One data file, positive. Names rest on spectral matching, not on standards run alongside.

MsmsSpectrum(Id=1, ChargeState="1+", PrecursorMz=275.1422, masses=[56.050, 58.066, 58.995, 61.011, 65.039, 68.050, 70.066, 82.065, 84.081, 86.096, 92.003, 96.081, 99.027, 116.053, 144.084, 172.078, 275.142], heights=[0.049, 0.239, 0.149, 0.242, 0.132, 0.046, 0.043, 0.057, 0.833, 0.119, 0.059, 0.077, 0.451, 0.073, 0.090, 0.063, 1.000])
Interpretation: Ion formula probably C12H23N2O3S+. (p = 0.76). Observed at 1.0 min. Collision energy 53.
Assigned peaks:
  56.050 C3H6N+
  58.066 C3H8N+
  58.995 C2H3S+
  61.011 C2H5S+
  65.039 C5H5+
  68.050 C4H6N+
  70.066 C4H8N+
  82.065 C5H8N+
  84.081 C5H10N+
  86.096 C5H12N+
  96.081 C6H10N+
  99.027 C5H7S+
  116.053 C5H10NS+
  144.084 C7H14NS+
  275.142 precursor

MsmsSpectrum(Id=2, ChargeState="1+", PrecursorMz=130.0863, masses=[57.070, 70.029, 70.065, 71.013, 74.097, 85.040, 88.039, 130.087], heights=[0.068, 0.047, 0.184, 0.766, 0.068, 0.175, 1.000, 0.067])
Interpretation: Composition C6H12NO2+; not identified further. (p = 1.00). Observed at 1.2 min. Collision energy 53.
Assigned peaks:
  57.070 C4H9+
  70.029 C3H4NO+
  70.065 C4H8N+
  71.013 C3H3O2+
  74.097 C4H12N+
  88.039 C3H6NO2+
  130.087 precursor

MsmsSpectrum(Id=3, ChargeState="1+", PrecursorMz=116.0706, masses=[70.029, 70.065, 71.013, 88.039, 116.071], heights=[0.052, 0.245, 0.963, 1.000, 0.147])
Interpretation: Ion C5H10NO2+, likely [M+H]+ of C5H9NO2; structure open. (p = 0.97). Observed at 1.2 min. Collision energy 53.
Assigned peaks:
  70.029 C3H4NO+
  70.065 C4H8N+
  71.013 C3H3O2+
  88.039 C3H6NO2+
  116.071 precursor

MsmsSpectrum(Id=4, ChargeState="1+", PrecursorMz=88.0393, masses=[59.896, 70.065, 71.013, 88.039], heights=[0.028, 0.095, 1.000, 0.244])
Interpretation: Composition C3H6NO2+; not identified further. (p = 1.00). Observed at 1.2 min. Collision energy 53.
Assigned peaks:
  71.013 C3H3O2+
  88.039 precursor

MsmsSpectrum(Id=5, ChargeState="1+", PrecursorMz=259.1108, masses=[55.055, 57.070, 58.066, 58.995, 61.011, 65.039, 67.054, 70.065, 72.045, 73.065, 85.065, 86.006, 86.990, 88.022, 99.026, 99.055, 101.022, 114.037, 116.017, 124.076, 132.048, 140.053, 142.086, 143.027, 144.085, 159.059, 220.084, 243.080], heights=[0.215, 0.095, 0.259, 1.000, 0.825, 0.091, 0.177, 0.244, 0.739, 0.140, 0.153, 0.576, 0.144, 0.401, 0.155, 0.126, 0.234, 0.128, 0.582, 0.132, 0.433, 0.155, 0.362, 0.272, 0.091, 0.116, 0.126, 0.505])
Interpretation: Ion formula probably C11H19N2O3S+. (p = 0.54). Observed at 1.5 min. Collision energy 53.
Assigned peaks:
  55.055 C4H7+
  57.070 C4H9+
  58.066 C3H8N+
  58.995 C2H3S+
  61.011 C2H5S+
  65.039 C5H5+
  67.054 C5H7+
  70.065 C4H8N+
  72.045 C3H6NO+
  73.065 C4H9O+
  85.065 C5H9O+
  86.006 C3H4NS+
  86.990 C3H3OS+
  88.022 C3H6NS+
  99.026 C5H7S+
  99.055 C4H7N2O+
  114.037 C5H8NS+
  116.017 C4H6NOS+
  124.076 C7H10NO+
  132.048 C5H10NOS+
  140.053 C7H10NS+
  142.086 C7H12NO2+
  143.027 C5H7N2OS+
  144.085 C7H14NS+
  159.059 C6H11N2OS+
  243.080 C10H15N2O3S+

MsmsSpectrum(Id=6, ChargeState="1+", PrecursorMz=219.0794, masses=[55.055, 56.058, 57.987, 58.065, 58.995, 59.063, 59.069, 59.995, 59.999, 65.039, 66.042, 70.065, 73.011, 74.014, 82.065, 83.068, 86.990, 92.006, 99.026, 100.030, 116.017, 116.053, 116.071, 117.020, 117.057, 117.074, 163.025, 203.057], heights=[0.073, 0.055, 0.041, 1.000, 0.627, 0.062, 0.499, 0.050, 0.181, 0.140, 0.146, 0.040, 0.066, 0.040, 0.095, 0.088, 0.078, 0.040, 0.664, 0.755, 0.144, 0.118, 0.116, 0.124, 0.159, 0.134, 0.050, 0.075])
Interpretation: Ion C8H15N2O3S+, likely [M+H]+ of C8H14N2O3S; structure open. (p = 0.95). Observed at 1.5 min. Collision energy 53.
Assigned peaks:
  55.055 C4H7+
  58.065 C3H8N+
  58.995 C2H3S+
  65.039 C5H5+
  70.065 C4H8N+
  73.011 C3H5S+
  82.065 C5H8N+
  86.990 C3H3OS+
  99.026 C5H7S+
  116.017 C4H6NOS+
  116.053 C5H10NS+
  116.071 C5H10NO2+
  117.057 C8H7N+•
  117.074 C6H13S+
Candidates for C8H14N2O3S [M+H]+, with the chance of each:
  0.12 CC1(C)NC(C(=O)NCC(=O)O)CS1 (in silico)
  0.05 CCC1NC(C(=O)NCC(=O)O)CS1 (in silico)
  0.83 not listed

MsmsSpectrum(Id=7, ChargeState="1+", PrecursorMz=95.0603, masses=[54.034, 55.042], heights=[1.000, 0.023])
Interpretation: Composition C5H7N2+; not identified further. (p = 1.00). Observed at 1.6 min. Collision energy 53.
Assigned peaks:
  54.034 C3H4N+

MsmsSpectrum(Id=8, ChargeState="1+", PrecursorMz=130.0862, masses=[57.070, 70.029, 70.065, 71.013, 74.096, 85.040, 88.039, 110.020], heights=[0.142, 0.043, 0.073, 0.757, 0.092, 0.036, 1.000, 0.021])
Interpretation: Ion C6H12NO2+, likely [M+H]+ of C6H11NO2; structure open. (p = 0.95). Observed at 1.6 min. Collision energy 53.
Assigned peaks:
  57.070 C4H9+
  70.029 C3H4NO+
  70.065 C4H8N+
  71.013 C3H3O2+
  74.096 C4H12N+
  88.039 C3H6NO2+
Candidates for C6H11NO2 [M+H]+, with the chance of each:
  0.09 CC(C)NC(=O)C=CO (in silico)
  0.03 3-propoxyprop-2-enamide, CCCOC=CC(N)=O
  0.03 3-hydroxy-N-propylprop-2-enamide, CCCNC(=O)C=CO
  0.85 not listed

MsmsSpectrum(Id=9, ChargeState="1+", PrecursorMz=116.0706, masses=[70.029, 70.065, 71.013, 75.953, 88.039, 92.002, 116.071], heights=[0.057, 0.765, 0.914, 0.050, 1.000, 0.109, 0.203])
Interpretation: Composition C5H10NO2+; not identified further. (p = 1.00). Observed at 1.7 min. Collision energy 53.
Assigned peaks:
  70.029 C3H4NO+
  70.065 C4H8N+
  71.013 C3H3O2+
  88.039 C3H6NO2+
  116.071 precursor

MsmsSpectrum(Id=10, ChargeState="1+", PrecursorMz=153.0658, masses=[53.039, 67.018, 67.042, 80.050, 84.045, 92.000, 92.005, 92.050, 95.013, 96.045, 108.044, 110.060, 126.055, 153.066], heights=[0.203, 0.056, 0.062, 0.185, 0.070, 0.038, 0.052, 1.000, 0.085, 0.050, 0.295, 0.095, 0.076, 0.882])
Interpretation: C7H8N2O2, [M+H]+: Cn1ccc(=O)c(C(=N)O)c1 or an isomer (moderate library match). Class: Pyridines and derivatives. Observed at 1.7 min. Collision energy 53.
Assigned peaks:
  53.039 C4H5+
  67.018 C4H3O+
  80.050 C5H6N+
  84.045 C4H6NO+
  92.050 C6H6N+
  95.013 C5H3O2+
  108.044 C6H6NO+
  153.066 precursor

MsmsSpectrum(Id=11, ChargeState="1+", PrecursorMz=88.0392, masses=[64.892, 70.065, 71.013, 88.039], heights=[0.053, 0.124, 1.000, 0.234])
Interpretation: Composition C3H6NO2+; not identified further. (p = 1.00). Observed at 1.8 min. Collision energy 53.
Assigned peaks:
  71.013 C3H3O2+
  88.039 precursor

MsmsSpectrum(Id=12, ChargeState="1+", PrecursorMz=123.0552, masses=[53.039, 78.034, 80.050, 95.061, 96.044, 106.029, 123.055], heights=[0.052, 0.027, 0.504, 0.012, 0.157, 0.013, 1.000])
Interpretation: Nicotinamide, C6H6N2O, [M+H]+, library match (level 2). SMILES NC(=O)c1cccnc1. Belongs to Pyridines and derivatives. Observed at 1.9 min. Collision energy 53.
Assigned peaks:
  53.039 C4H5+
  78.034 C5H4N+
  80.050 C5H6N+
  96.044 C5H6NO+
  106.029 C6H4NO+
  123.055 precursor

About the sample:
Mass spectrometer: Thermo Q Exactive Orbitrap
Preparation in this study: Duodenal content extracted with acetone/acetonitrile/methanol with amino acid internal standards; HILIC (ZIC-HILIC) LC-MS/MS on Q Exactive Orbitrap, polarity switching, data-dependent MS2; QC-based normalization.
Run type: pooled QC
Sample: chromatography: HILIC; Merck SeQuant ZIC-HILIC (150 x 2.1 mm, 5 µm); material: Duodenum
Study: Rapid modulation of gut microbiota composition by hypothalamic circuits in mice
